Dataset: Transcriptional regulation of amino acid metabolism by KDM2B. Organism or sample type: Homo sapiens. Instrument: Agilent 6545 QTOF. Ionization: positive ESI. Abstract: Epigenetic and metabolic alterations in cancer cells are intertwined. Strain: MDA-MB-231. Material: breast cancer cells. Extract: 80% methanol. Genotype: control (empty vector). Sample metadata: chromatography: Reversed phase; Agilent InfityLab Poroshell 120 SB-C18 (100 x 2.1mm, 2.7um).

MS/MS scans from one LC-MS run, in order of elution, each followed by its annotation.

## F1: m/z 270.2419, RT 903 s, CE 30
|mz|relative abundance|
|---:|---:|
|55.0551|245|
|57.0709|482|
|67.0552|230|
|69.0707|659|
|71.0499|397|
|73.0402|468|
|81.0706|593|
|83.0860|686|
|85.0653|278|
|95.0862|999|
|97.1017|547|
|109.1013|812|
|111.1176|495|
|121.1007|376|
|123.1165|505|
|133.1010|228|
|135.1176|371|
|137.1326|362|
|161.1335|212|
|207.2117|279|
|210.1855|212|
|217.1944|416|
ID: The ion is C16H32NO2+.
Peak formulas, by exact mass: 55.0551 C4H7+; 57.0709 C4H9+; 67.0552 C5H7+; 69.0707 C5H9+; 71.0499 C4H7O+; 81.0706 C6H9+; 83.0860 C6H11+; 85.0653 C5H9O+; 95.0862 C7H11+; 97.1017 C7H13+; 109.1013 C8H13+; 111.1176 C8H15+; 121.1007 C9H13+; 123.1165 C9H15+; 133.1010 C10H13+; 135.1176 C10H15+; 137.1326 C10H17+; 207.2117 C15H27+ (CH5NO2 lost); 210.1855 C13H24NO+ (C3H8O lost)

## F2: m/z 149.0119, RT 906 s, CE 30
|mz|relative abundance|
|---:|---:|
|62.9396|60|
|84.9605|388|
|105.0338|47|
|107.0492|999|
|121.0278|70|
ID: Unassigned.

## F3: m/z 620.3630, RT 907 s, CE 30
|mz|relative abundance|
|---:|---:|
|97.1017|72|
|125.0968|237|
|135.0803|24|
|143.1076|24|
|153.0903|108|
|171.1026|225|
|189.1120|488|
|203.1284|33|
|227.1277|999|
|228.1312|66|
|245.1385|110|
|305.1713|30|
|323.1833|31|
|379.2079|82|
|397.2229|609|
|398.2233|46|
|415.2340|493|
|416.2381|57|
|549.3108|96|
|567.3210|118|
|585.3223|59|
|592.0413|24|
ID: Tentative composition C30H54NO12+.
Peak formulas, by exact mass: 97.1017 C7H13+; 125.0968 C8H13O+; 171.1026 C9H15O3+; 189.1120 C9H17O4+; 227.1277 C12H19O4+; 245.1385 C12H21O5+; 397.2229 C21H33O7+; 415.2340 C21H35O8+
